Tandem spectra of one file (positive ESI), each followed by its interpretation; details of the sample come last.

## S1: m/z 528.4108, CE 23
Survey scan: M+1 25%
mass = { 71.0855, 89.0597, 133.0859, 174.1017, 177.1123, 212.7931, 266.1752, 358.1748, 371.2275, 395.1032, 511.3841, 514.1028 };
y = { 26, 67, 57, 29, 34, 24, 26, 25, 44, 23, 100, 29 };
label = ["C5H11+", "C4H9O2+", "C6H13O3+", "", "C8H17O4+", "", "C15H24NO3+", "", "C16H35O9+", "", "C26H55O9+ loss of NH3", ""]
Ion formula C26H58NO9+; adduct and structure open. Class: Organooxygen compounds. Confidence 0.98. RT 988 s.

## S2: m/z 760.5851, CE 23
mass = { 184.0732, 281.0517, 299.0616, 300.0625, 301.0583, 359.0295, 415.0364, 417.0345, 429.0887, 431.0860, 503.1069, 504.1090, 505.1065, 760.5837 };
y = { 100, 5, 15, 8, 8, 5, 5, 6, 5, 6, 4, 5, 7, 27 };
label = ["C5H15NO4P+", "", "", "", "", "", "", "", "", "", "", "", "", "C42H83NO8P+ precursor"]
Lipid: PC 34:1 (C42H82NO8P, [M+H]+). RT 1087 s.

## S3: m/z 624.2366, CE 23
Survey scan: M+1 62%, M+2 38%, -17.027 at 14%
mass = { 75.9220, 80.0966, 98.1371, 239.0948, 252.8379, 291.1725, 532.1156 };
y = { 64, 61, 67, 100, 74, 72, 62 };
Unassigned. RT 1418 s.

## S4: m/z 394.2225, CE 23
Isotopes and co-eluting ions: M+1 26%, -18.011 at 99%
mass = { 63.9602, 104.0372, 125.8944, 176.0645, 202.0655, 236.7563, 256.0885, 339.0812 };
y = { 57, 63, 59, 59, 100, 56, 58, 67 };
No confident match or formula. RT 1545 s.

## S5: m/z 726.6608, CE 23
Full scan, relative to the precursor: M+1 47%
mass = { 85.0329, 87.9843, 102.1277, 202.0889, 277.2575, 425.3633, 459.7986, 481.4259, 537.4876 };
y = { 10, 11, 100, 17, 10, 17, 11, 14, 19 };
label = ["", "", "", "", "", "C26H49O4+", "", "C30H57O4+", "C34H65O4+"]
Ion formula C44H88NO6+; adduct and structure open. Class: Glycerolipids. Confidence 0.99. RT 1080 s.

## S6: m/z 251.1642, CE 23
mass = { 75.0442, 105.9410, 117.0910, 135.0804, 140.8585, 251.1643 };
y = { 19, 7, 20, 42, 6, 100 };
label = ["C3H7O2+", "", "C6H13O2+", "C9H11O+", "", "C15H23O3+ precursor"]
Ion formula C15H23O3+; adduct and structure open. Confidence 0.99. RT 1590 s.

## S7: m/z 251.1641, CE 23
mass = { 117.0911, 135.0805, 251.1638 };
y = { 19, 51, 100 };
label = ["C6H13O2+", "C9H11O+", "C15H23O3+ precursor"]
Ion formula C15H23O3+; adduct and structure open. Confidence 0.99. RT 1632 s.

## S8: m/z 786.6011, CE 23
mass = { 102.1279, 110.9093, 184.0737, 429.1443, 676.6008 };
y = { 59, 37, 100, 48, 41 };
label = ["C6H16N+", "", "C5H15NO4P+", "", ""]
PC 36:2, C44H84NO8P, [M+H]+; phosphatidylcholine by its class-specific fragments. RT 971 s.

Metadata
Species: Homo sapiens
Acquired on: Thermo Orbitrap Exploris 240
Material: cultured fibroblast cells
Treatment: mock infection
Strain: HFF-hTERT fibroblasts
Time: 72 hours post infection
Run details: infection status: Uninfected
Project: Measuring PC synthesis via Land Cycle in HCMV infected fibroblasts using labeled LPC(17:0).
